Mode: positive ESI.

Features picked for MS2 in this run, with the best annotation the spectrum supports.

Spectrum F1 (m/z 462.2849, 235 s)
76.040 15 C2H6NO2+
81.070 3
95.086 3
107.086 4
133.101 4 C10H13+
147.117 6 C11H15+
157.102 3
158.082 4
159.117 11 C12H15+
171.118 4 C13H15+
185.133 4 C14H17+
195.117 15 C15H15+
197.133 6 C15H17+
209.132 5 C16H17+
225.126 4
237.162 3
241.124 4
243.138 15 C16H19O2+
255.172 4
269.151 3
287.090 6
305.226 44 C23H29+
309.185 5
311.197 5
323.237 50 C23H31O+
324.241 4
333.220 26 C24H29O+
351.232 100 C24H31O2+
352.236 13
369.242 77 C24H33O3+ (loss of C2H7NO3)
370.246 6
387.254 24 C24H35O4+ (loss of C2H5NO2)
444.277 6
462.285 56 C26H40NO6+ precursor
Likely formula C26H39NO6 ([M+H]+, ion C26H40NO6+).
Chance of each structure for C26H39NO6 [M+H]+: CC(CCC(=O)NCC(=O)O)C1CCC2C3C(=O)CC4CC(O)CCC4(C)C3CC(=O)C12C (in silico): 0.19 | none of these: 0.81

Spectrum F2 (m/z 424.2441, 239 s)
90.055 15 C3H8NO2+
132.077 100 C4H10N3O2+
158.056 10 C5H8N3O3+
219.102 6 C13H15O3+
247.169 7 C16H23O2+
275.164 4 C17H23O3+
406.234 14 C21H32N3O5+ (loss of H2O)
424.244 34 C21H34N3O6+ precursor
Ion formula probably C21H34N3O6+.

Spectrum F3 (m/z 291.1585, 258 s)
93.070 10 C7H9+
105.070 100 C8H9+
107.049 62 C7H7O+
107.086 7 C8H11+
109.863 7
111.080 45 C7H11O+
121.065 47 C8H9O+
135.080 47 C9H11O+
140.070 6
153.091 37 C9H13O2+
219.175 23 C15H23O+ (loss of C2O3)
227.183 24
291.159 21 C17H23O4+ precursor
The ion is C17H23O4+.
Chance of each structure for C17H22O4 [M+H]+: CC=C(C=O)C(CC)CC(=O)OCCc1ccc(O)cc1: 0.10 | none of these: 0.90

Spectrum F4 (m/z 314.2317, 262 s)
60.081 11 C3H10N+
85.029 100 C4H5O2+
135.117 4 C10H15+
255.159 8 C14H23O4+ (loss of C3H9N)
314.232 37 C17H32NO4+ precursor
CAR 10:1, C17H32NO4, [M]+ (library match). Belongs to acylcarnitine.

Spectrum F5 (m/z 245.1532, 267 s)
67.055 25 C5H7+
81.070 6 C6H9+
105.070 5 C8H9+
109.101 100 C8H13+
110.104 4
119.049 21 C8H7O+
125.060 3
187.076 3
226.216 6
240.908 5
The ion is C16H21O2+.

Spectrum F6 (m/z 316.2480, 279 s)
57.070 6 C4H9+
71.086 6 C5H11+
85.029 24 C4H5O2+
98.096 16 C6H12N+
116.107 5 C6H14NO+
140.107 9 C8H14NO+
144.102 29 C7H14NO2+
149.060 10 C9H9O2+
158.118 100 C8H16NO2+
158.154 6 C9H20NO+
204.123 43 C9H18NO4+
270.243 28 C16H32NO2+ (loss of CH2O2)
316.248 43 C17H34NO4+ precursor
The ion is C17H34NO4+. Likely class: Fatty Acyls.

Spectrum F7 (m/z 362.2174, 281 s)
99.080 42 C6H11O+
113.060 100 C6H9O2+
127.075 34 C7H11O2+
171.102 42 C9H15O3+
Likely formula C17H28O7 ([M+NH4]+, ion C17H32NO7+).

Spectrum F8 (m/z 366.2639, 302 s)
60.081 18 C3H10N+
67.055 6 C5H7+
79.054 3
81.070 7 C6H9+
85.029 100 C4H5O2+
90.977 5
93.070 5 C7H9+
95.086 9 C7H11+
107.085 5 C8H11+
109.101 5 C8H13+
121.101 9 C9H13+
144.102 5 C7H14NO2+
157.050 6 C7H9O4+
163.148 5 C12H19+
187.148 5 C14H19+
366.264 60 C21H36NO4+ precursor
The ion is C21H36NO4+. Likely class: Fatty Acyls.

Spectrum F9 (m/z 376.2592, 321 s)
57.070 8 C4H9+
80.011 1
81.070 1 C6H9+
126.055 1 C6H8NO2+
206.927 1
209.129 7 C11H17N2O2+
210.132 1
218.130 2 C12H16N3O+
275.176 3 C16H23N2O2+
292.201 6 C16H26N3O2+ (loss of C5H8O)
293.185 7 C16H25N2O3+ (loss of C5H9N)
302.186 15 C17H24N3O2+ (loss of C4H10O)
303.188 1
357.281 1
376.260 100 C21H34N3O3+ precursor
The ion is C21H34N3O3+.

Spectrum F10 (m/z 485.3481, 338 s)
60.056 49
70.065 53 C4H8N+
93.070 4 C7H9+
112.087 19 C5H10N3+
115.087 3
116.071 32 C5H10NO2+
130.098 11 C5H12N3O+
158.093 93 C6H12N3O2+
175.119 62 C6H15N4O2+
370.286 9 C23H36N3O+
468.323 6 C28H42N3O3+ (loss of NH3)
485.349 100 C28H45N4O3+ precursor
Likely formula C28H44N4O3 ([M+H]+, ion C28H45N4O3+). Likely class: Carboxylic acids and derivatives.

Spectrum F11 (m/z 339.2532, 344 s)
57.070 4
67.055 5 C5H7+
69.070 8 C5H9+
71.049 4 C4H7O+
79.055 4 C6H7+
81.070 8 C6H9+
93.070 6 C7H9+
95.086 9 C7H11+
99.080 4 C6H11O+
104.978 4
105.070 8 C8H9+
107.085 5 C8H11+
109.101 7 C8H13+
110.130 4
119.086 5 C9H11+
121.102 9 C9H13+
123.081 6 C8H11O+
125.096 17 C8H13O+
133.065 17 C9H9O+
147.117 9 C11H15+
151.112 27 C10H15O+
161.133 7 C12H17+
171.117 6 C13H15+
175.149 5 C13H19+
223.168 4
251.201 8 C16H27O2+ (loss of C4H8O2)
257.174 5 C14H25O4+ (loss of C6H10)
265.180 16 C16H25O3+ (loss of C4H10O)
265.254 6 C18H33O+ (loss of C2H2O3)
275.238 7 C19H31O+ (loss of CH2O2 + H2O)
290.970 5
293.249 5 C19H33O2+ (loss of CH2O2)
303.232 42 C20H31O2+ (loss of 2 H2O)
321.242 100 C20H33O3+ (loss of H2O)
322.247 6
339.252 6 C20H35O4+ precursor
Likely formula C20H34O4 ([M+H]+, ion C20H35O4+).

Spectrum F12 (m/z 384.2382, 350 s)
57.070 3
85.029 90 C4H5O2+
101.024 7 C4H5O3+
161.096 7 C11H13O+
175.112 20 C12H15O+
203.107 9 C13H15O2+
221.117 100 C13H17O3+
222.121 7
277.180 20 C17H25O3+
349.201 4
367.212 13 C20H31O6+ (loss of NH3)
Ion formula probably C20H34NO6+.
